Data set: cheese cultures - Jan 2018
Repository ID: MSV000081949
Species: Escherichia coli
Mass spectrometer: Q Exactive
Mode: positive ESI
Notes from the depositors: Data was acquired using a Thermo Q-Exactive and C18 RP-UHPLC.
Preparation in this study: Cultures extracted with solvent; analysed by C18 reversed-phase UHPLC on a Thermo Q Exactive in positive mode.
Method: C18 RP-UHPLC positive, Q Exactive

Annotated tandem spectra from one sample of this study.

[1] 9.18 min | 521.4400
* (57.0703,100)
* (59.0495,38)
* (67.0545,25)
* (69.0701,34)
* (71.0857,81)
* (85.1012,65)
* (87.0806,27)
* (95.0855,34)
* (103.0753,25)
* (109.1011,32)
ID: Ion formula C29H61O7+; adduct and structure open. Another ion of the same compound would help confirm this. Confidence 0.91.
Fragment ions: 57.0703: C4H9+; 59.0495: C3H7O+; 67.0545: C5H7+; 69.0701: C5H9+; 71.0857: C5H11+; 85.1012: C6H13+; 87.0806: C5H11O+; 95.0855: C7H11+; 103.0753: C5H11O2+; 109.1011: C8H13+

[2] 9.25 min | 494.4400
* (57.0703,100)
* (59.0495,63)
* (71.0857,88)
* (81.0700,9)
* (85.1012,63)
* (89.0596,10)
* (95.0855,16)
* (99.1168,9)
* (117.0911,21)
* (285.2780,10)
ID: Likely formula C27H56O6 ([M+NH4]+, ion C27H60NO6+). Likely class: Organooxygen compounds. Confidence 0.99.
Fragment ions: 57.0703: C4H9+; 59.0495: C3H7O+; 71.0857: C5H11+; 81.0700: C6H9+; 85.1012: C6H13+; 95.0855: C7H11+; 99.1168: C7H15+; 117.0911: C6H13O2+
Ranked candidates for C27H56O6 [M+NH4]+: CCCCCCCCCCCCOCC(C)OCC(C)OCC(C)OCC(C)OCC(C)O (in silico) 0.19; CCCCCCCCCCCCOC(C)COC(C)COC(C)COC(C)COC(C)CO 0.12; something else 0.69

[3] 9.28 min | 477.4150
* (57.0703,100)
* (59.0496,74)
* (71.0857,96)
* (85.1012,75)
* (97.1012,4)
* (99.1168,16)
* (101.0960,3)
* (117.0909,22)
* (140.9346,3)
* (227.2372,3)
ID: Ion formula C27H57O6+; adduct and structure open. Confidence 0.97.
Fragment ions: 57.0703: C4H9+; 59.0496: C3H7O+; 71.0857: C5H11+; 85.1012: C6H13+; 99.1168: C7H15+; 117.0909: C6H13O2+

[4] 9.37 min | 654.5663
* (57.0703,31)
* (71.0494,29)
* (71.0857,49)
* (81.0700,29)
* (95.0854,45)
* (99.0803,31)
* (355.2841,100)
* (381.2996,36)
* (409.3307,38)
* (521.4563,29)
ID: Ion formula C39H76NO6+; adduct and structure open. Likely class: Glycerolipids. Confidence 0.99.
Fragment ions: 57.0703: C4H9+; 71.0494: C4H7O+; 71.0857: C5H11+; 81.0700: C6H9+; 95.0854: C7H11+; 99.0803: C6H11O+; 355.2841: C21H39O4+; 381.2996: C23H41O4+; 409.3307: C25H45O4+; 521.4563: C33H61O4+

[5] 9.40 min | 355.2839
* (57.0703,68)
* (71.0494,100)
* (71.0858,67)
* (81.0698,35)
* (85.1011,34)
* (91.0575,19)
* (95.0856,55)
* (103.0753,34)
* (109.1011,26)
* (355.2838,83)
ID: Ion formula C21H39O4+; adduct and structure open. Likely class: Glycerolipids. Possibly formed in the source. Confidence 1.00.
Fragment ions: 57.0703: C4H9+; 71.0494: C4H7O+; 71.0858: C5H11+; 81.0698: C6H9+; 85.1011: C6H13+; 95.0856: C7H11+; 103.0753: C5H11O2+; 109.1011: C8H13+; 355.2838: C21H39O4+ precursor

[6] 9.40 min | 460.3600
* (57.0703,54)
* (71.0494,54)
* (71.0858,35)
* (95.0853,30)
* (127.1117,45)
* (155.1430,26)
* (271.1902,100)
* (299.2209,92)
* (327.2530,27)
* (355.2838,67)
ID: Likely formula C25H46O6 ([M+NH4]+, ion C25H50NO6+). Confidence 0.94.
Fragment ions: 57.0703: C4H9+; 71.0494: C4H7O+; 71.0858: C5H11+; 95.0853: C7H11+; 127.1117: C8H15O+; 155.1430: C10H19O+; 271.1902: C15H27O4+; 299.2209: C17H31O4+; 327.2530: C19H35O4+; 355.2838: C21H39O4+

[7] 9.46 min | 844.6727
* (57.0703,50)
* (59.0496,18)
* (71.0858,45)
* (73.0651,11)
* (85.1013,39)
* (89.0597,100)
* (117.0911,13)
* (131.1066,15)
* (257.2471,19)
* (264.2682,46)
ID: Ion formula C44H94NO13+; adduct and structure open. Likely class: Organooxygen compounds. Confidence 0.91.
Fragment ions: 57.0703: C4H9+; 59.0496: C3H7O+; 71.0858: C5H11+; 73.0651: C4H9O+; 85.1013: C6H13+; 117.0911: C6H13O2+; 131.1066: C7H15O2+; 257.2471: C16H33O2+; 264.2682: C18H34N+

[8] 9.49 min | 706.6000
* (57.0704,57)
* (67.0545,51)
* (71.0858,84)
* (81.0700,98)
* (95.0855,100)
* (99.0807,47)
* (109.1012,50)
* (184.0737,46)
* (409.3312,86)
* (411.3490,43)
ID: [M+NH4]+ of TG 40:3, C43H76O6 (rule-based lipid annotation).
Fragment ions: 57.0704: C4H9+; 67.0545: C5H7+; 71.0858: C5H11+; 81.0700: C6H9+; 95.0855: C7H11+; 99.0807: C6H11O+; 109.1012: C8H13+; 409.3312: C25H45O4+

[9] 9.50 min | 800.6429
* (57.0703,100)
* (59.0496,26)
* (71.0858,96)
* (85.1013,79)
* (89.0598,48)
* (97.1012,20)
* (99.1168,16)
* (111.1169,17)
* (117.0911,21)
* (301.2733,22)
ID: Likely formula C42H86O12 ([M+NH4]+, ion C42H90NO12+). Confidence 0.93.
Fragment ions: 57.0703: C4H9+; 59.0496: C3H7O+; 71.0858: C5H11+; 85.1013: C6H13+; 97.1012: C7H13+; 99.1168: C7H15+; 111.1169: C8H15+; 117.0911: C6H13O2+; 301.2733: C18H37O3+

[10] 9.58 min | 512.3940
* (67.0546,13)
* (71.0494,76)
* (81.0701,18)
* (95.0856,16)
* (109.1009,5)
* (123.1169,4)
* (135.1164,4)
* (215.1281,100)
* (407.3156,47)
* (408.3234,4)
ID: Ion formula C29H54NO6+; adduct and structure open. Likely class: Glycerolipids. Confidence 1.00.
Fragment ions: 67.0546: C5H7+; 71.0494: C4H7O+; 81.0701: C6H9+; 95.0856: C7H11+; 109.1009: C8H13+; 123.1169: C9H15+; 215.1281: C11H19O4+; 407.3156: C25H43O4+

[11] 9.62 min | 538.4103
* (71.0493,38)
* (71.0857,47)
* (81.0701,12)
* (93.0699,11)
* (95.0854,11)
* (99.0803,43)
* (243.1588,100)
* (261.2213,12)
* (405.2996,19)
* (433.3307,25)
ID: Ion formula C31H56NO6+; adduct and structure open. Likely class: Glycerolipids. Confidence 1.00.
Fragment ions: 71.0493: C4H7O+; 71.0857: C5H11+; 81.0701: C6H9+; 93.0699: C7H9+; 95.0854: C7H11+; 99.0803: C6H11O+; 243.1588: C13H23O4+; 261.2213: C18H29O+; 405.2996: C25H41O4+; 433.3307: C27H45O4+

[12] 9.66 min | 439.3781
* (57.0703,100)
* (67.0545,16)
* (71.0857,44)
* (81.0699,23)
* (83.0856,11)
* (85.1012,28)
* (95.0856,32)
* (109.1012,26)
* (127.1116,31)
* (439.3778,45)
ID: Ion formula C27H51O4+; adduct and structure open. Likely class: Glycerolipids. Confidence 0.98.
Fragment ions: 57.0703: C4H9+; 67.0545: C5H7+; 71.0857: C5H11+; 81.0699: C6H9+; 83.0856: C6H11+; 85.1012: C6H13+; 95.0856: C7H11+; 109.1012: C8H13+; 127.1116: C8H15O+; 439.3778: C27H51O4+ precursor

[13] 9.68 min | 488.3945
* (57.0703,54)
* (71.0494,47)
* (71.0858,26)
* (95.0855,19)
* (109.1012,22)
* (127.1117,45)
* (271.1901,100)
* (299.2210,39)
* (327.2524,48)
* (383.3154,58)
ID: Tentative composition C27H54NO6+.
Fragment ions: 57.0703: C4H9+; 71.0494: C4H7O+; 71.0858: C5H11+; 95.0855: C7H11+; 109.1012: C8H13+; 127.1117: C8H15O+; 271.1901: C15H27O4+; 299.2210: C17H31O4+; 327.2524: C19H35O4+; 383.3154: C23H43O4+

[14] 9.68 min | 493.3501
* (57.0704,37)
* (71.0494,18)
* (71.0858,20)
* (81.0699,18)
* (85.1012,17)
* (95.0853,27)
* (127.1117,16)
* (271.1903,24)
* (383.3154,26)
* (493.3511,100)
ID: Likely formula C27H50O6 ([M+Na]+, ion C27H50NaO6+). Confidence 0.99.
Fragment ions: 57.0704: C4H9+; 71.0494: C4H7O+; 71.0858: C5H11+; 81.0699: C6H9+; 85.1012: C6H13+; 95.0853: C7H11+; 127.1117: C8H15O+; 271.1903: C15H27O4+; 383.3154: C23H43O4+; 493.3511: C27H50NaO6+ precursor

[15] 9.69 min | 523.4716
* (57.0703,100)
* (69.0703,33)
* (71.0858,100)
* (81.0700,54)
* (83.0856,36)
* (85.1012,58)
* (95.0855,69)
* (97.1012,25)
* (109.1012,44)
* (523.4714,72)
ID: Ion formula C33H63O4+; adduct and structure open. Likely class: Glycerolipids. Confidence 1.00.
Fragment ions: 57.0703: C4H9+; 69.0703: C5H9+; 71.0858: C5H11+; 81.0700: C6H9+; 83.0856: C6H11+; 85.1012: C6H13+; 95.0855: C7H11+; 97.1012: C7H13+; 109.1012: C8H13+; 523.4714: C33H63O4+ precursor

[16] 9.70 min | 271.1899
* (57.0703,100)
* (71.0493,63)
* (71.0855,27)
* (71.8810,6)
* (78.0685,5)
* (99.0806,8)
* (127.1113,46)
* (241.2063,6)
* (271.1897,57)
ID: Ion formula C15H27O4+; adduct and structure open. Possibly formed in the source. Confidence 0.98.
Fragment ions: 57.0703: C4H9+; 71.0493: C4H7O+; 71.0855: C5H11+; 99.0806: C6H11O+; 127.1113: C8H15O+; 271.1897: C15H27O4+ precursor

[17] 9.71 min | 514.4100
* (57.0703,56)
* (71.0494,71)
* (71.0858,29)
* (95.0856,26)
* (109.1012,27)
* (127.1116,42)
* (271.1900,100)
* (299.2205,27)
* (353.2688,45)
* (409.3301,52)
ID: Ion formula C29H56NO6+; adduct and structure open. Likely class: Glycerolipids. Confidence 0.99.
Fragment ions: 57.0703: C4H9+; 71.0494: C4H7O+; 71.0858: C5H11+; 95.0856: C7H11+; 109.1012: C8H13+; 127.1116: C8H15O+; 271.1900: C15H27O4+; 299.2205: C17H31O4+; 353.2688: C21H37O4+; 409.3301: C25H45O4+

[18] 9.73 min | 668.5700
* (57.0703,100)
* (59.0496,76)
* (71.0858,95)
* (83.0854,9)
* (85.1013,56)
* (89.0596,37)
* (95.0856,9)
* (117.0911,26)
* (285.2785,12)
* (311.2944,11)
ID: Likely formula C36H74O9 ([M+NH4]+, ion C36H78NO9+). Likely class: Organooxygen compounds. Confidence 0.94.
Fragment ions: 57.0703: C4H9+; 59.0496: C3H7O+; 71.0858: C5H11+; 83.0854: C6H11+; 85.1013: C6H13+; 95.0856: C7H11+; 117.0911: C6H13O2+; 285.2785: C18H37O2+; 311.2944: C20H39O2+
Ranked candidates for C36H74O9 [M+NH4]+: CCCCCCCCCCCCOCC(C)OCC(C)OCC(C)OCC(C)OCC(C)OCC(C)OCC(C)OCC(C)O (in silico) 0.13; CCCCCCCCCCCCOC(C)COC(C)COC(C)COC(C)COC(C)COC(C)COC(C)COC(C)CO 0.13; CCCCCCCCCCCCCCOCC(C)OCC(C)OCC(C)OCC(C)OCC(C)OCC(C)OCCOCCO 0.04; something else 0.70

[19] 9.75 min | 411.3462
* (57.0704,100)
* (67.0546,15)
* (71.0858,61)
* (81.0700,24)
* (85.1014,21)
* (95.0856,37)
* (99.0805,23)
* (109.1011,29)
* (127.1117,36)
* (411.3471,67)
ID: Ion formula C25H47O4+; adduct and structure open. Likely class: Glycerolipids. Confidence 1.00.
Fragment ions: 57.0704: C4H9+; 67.0546: C5H7+; 71.0858: C5H11+; 81.0700: C6H9+; 85.1014: C6H13+; 95.0856: C7H11+; 99.0805: C6H11O+; 109.1011: C8H13+; 127.1117: C8H15O+; 411.3471: C25H47O4+ precursor

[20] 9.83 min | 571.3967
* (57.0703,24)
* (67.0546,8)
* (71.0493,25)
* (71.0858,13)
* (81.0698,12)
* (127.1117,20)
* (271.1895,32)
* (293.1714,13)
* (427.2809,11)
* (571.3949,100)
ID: Likely formula C33H56O6 ([M+Na]+, ion C33H56NaO6+). Likely class: Glycerolipids. Confidence 0.98.
Fragment ions: 57.0703: C4H9+; 67.0546: C5H7+; 71.0493: C4H7O+; 71.0858: C5H11+; 81.0698: C6H9+; 127.1117: C8H15O+; 271.1895: C15H27O4+; 293.1714: C15H26NaO4+; 427.2809: C25H40NaO4+; 571.3949: C33H56NaO6+ precursor

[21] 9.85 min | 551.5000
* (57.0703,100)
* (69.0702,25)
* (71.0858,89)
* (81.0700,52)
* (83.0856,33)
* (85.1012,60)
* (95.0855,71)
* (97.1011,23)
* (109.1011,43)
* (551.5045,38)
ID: Ion formula C35H67O4+; adduct and structure open. Likely class: Glycerolipids. Confidence 1.00.
Fragment ions: 57.0703: C4H9+; 69.0702: C5H9+; 71.0858: C5H11+; 81.0700: C6H9+; 83.0856: C6H11+; 85.1012: C6H13+; 95.0855: C7H11+; 97.1011: C7H13+; 109.1011: C8H13+; 551.5045: C35H67O4+ precursor

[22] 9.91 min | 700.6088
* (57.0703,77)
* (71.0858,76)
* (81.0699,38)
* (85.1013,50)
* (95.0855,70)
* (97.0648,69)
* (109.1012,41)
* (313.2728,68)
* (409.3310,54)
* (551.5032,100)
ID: Ion formula C41H82NO7+; adduct and structure open. Likely class: Glycerolipids. Confidence 0.98.
Fragment ions: 57.0703: C4H9+; 71.0858: C5H11+; 81.0699: C6H9+; 85.1013: C6H13+; 95.0855: C7H11+; 97.0648: C6H9O+; 109.1012: C8H13+; 313.2728: C19H37O3+; 551.5032: C35H67O4+

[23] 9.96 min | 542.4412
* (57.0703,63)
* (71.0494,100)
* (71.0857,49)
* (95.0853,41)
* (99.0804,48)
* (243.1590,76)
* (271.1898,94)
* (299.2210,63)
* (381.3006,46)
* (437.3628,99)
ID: Ion formula C31H60NO6+; adduct and structure open. Likely class: Glycerolipids. Confidence 0.99.
Fragment ions: 57.0703: C4H9+; 71.0494: C4H7O+; 71.0857: C5H11+; 95.0853: C7H11+; 99.0804: C6H11O+; 243.1590: C13H23O4+; 271.1898: C15H27O4+; 299.2210: C17H31O4+; 381.3006: C23H41O4+; 437.3628: C27H49O4+

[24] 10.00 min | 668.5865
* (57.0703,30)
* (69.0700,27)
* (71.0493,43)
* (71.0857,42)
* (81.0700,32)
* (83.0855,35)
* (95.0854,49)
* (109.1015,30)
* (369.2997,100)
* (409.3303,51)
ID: Likely formula C40H74O6 ([M+NH4]+, ion C40H78NO6+). Likely class: Glycerolipids. Confidence 0.96.
Fragment ions: 57.0703: C4H9+; 69.0700: C5H9+; 71.0493: C4H7O+; 71.0857: C5H11+; 81.0700: C6H9+; 83.0855: C6H11+; 95.0854: C7H11+; 109.1015: C8H13+; 369.2997: C22H41O4+; 409.3303: C25H45O4+

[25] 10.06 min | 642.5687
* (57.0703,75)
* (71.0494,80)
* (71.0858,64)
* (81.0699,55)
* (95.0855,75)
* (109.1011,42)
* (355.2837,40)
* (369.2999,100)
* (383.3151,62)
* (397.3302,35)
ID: Likely formula C38H72O6 ([M+NH4]+, ion C38H76NO6+). Likely class: Glycerolipids. Confidence 0.99.
Fragment ions: 57.0703: C4H9+; 71.0494: C4H7O+; 71.0858: C5H11+; 81.0699: C6H9+; 95.0855: C7H11+; 109.1011: C8H13+; 355.2837: C21H39O4+; 369.2999: C22H41O4+; 383.3151: C23H43O4+; 397.3302: C24H45O4+

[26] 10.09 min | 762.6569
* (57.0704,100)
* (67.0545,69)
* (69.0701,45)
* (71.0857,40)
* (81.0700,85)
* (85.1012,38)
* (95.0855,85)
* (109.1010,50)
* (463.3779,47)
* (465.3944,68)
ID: [M+NH4]+ of TG 44:3, C47H84O6 (rule-based lipid annotation).
Fragment ions: 57.0704: C4H9+; 67.0545: C5H7+; 69.0701: C5H9+; 71.0857: C5H11+; 81.0700: C6H9+; 85.1012: C6H13+; 95.0855: C7H11+; 109.1010: C8H13+; 463.3779: C29H51O4+; 465.3944: C29H53O4+

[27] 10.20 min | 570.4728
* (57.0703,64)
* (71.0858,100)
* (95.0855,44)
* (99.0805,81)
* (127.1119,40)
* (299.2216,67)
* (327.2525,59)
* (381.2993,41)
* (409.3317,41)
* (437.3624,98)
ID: Level 3: TG 30:1 | C33H60O6 | [M+NH4]+. Only the total of carbons and double bonds is known.
Fragment ions: 57.0703: C4H9+; 71.0858: C5H11+; 95.0855: C7H11+; 99.0805: C6H11O+; 127.1119: C8H15O+; 299.2216: C17H31O4+; 327.2525: C19H35O4+; 381.2993: C23H41O4+; 409.3317: C25H45O4+; 437.3624: C27H49O4+

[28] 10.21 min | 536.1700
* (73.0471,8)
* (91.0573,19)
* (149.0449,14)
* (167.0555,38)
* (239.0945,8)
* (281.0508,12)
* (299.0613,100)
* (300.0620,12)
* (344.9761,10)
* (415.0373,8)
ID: Unknown.

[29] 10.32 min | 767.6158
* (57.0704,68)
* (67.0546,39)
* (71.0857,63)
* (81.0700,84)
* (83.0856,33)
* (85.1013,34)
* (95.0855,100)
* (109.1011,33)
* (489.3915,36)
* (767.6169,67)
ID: Likely formula C47H84O6 ([M+Na]+, ion C47H84NaO6+). Likely class: Glycerolipids. Confidence 0.94.
Fragment ions: 57.0704: C4H9+; 67.0546: C5H7+; 71.0857: C5H11+; 81.0700: C6H9+; 83.0856: C6H11+; 85.1013: C6H13+; 95.0855: C7H11+; 109.1011: C8H13+; 767.6169: C47H84NaO6+ precursor

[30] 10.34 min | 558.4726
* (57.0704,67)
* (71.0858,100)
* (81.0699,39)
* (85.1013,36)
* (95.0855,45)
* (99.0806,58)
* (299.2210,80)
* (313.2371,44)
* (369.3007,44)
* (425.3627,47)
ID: Ion formula C32H64NO6+; adduct and structure open. Confidence 0.99.
Fragment ions: 57.0704: C4H9+; 71.0858: C5H11+; 81.0699: C6H9+; 85.1013: C6H13+; 95.0855: C7H11+; 99.0806: C6H11O+; 299.2210: C17H31O4+; 313.2371: C18H33O4+; 369.3007: C22H41O4+; 425.3627: C26H49O4+

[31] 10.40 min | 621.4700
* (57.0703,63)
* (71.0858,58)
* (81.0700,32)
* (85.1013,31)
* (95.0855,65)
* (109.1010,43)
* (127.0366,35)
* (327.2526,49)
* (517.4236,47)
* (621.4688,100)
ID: Likely formula C35H66O7 ([M+Na]+, ion C35H66NaO7+). Likely class: Glycerolipids. Confidence 0.97.
Fragment ions: 57.0703: C4H9+; 71.0858: C5H11+; 81.0700: C6H9+; 85.1013: C6H13+; 95.0855: C7H11+; 109.1010: C8H13+; 127.0366: C4H8NaO3+; 327.2526: C19H35O4+; 621.4688: C35H66NaO7+ precursor

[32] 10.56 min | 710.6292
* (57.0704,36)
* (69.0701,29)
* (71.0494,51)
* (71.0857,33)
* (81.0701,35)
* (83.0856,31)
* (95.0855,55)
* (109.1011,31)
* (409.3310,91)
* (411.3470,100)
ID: Tentative composition C43H84NO6+.
Fragment ions: 57.0704: C4H9+; 69.0701: C5H9+; 71.0494: C4H7O+; 71.0857: C5H11+; 81.0701: C6H9+; 83.0856: C6H11+; 95.0855: C7H11+; 109.1011: C8H13+; 409.3310: C25H45O4+; 411.3470: C25H47O4+

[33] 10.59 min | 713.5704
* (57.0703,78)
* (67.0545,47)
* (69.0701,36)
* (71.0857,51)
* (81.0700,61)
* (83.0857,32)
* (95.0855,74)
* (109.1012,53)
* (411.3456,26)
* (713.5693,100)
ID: Likely formula C43H78O6 ([M+Na]+, ion C43H78NaO6+). Likely class: Glycerolipids. Confidence 0.93.
Fragment ions: 57.0703: C4H9+; 67.0545: C5H7+; 69.0701: C5H9+; 71.0857: C5H11+; 81.0700: C6H9+; 83.0857: C6H11+; 95.0855: C7H11+; 109.1012: C8H13+; 713.5693: C43H78NaO6+ precursor

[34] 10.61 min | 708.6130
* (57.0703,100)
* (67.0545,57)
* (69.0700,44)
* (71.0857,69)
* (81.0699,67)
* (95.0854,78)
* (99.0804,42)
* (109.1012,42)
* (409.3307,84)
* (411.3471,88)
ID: Level 3: TG 40:2 | C43H78O6 | [M+NH4]+.
Fragment ions: 57.0703: C4H9+; 67.0545: C5H7+; 69.0700: C5H9+; 71.0857: C5H11+; 81.0699: C6H9+; 95.0854: C7H11+; 99.0804: C6H11O+; 109.1012: C8H13+; 409.3307: C25H45O4+; 411.3471: C25H47O4+

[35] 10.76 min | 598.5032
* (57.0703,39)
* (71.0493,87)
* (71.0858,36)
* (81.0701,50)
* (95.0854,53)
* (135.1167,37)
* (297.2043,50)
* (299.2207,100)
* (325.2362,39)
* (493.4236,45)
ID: Lipid: TG 32:1 (C35H64O6, [M+NH4]+). Sum composition; the individual chains are not resolved.
Fragment ions: 57.0703: C4H9+; 71.0493: C4H7O+; 71.0858: C5H11+; 81.0701: C6H9+; 95.0854: C7H11+; 135.1167: C10H15+; 299.2207: C17H31O4+; 325.2362: C19H33O4+; 493.4236: C31H57O4+

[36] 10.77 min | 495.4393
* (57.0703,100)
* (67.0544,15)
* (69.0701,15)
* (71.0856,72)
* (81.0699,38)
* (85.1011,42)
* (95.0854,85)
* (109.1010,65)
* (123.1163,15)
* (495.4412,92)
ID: Ion formula C31H59O4+; adduct and structure open. Likely class: Glycerolipids. Confidence 1.00.
Fragment ions: 57.0703: C4H9+; 67.0544: C5H7+; 69.0701: C5H9+; 71.0856: C5H11+; 81.0699: C6H9+; 85.1011: C6H13+; 95.0854: C7H11+; 109.1010: C8H13+; 123.1163: C9H15+; 495.4412: C31H59O4+ precursor

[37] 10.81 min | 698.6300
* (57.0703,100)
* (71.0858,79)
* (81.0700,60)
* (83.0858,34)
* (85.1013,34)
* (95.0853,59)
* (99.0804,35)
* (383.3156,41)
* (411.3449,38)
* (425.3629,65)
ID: triacylglycerol; TG 39:0; C42H80O6; [M+NH4]+. Only the total of carbons and double bonds is known.
Fragment ions: 57.0703: C4H9+; 71.0858: C5H11+; 81.0700: C6H9+; 83.0858: C6H11+; 85.1013: C6H13+; 95.0853: C7H11+; 99.0804: C6H11O+; 383.3156: C23H43O4+; 411.3449: C25H47O4+; 425.3629: C26H49O4+

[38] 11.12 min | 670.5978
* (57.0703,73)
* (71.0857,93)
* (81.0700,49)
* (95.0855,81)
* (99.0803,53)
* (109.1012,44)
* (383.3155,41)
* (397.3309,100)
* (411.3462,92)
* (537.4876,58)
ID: [M+NH4]+ of TG 37:0, C40H76O6 (rule-based lipid annotation).
Fragment ions: 57.0703: C4H9+; 71.0857: C5H11+; 81.0700: C6H9+; 95.0855: C7H11+; 99.0803: C6H11O+; 109.1012: C8H13+; 383.3155: C23H43O4+; 397.3309: C24H45O4+; 411.3462: C25H47O4+; 537.4876: C34H65O4+
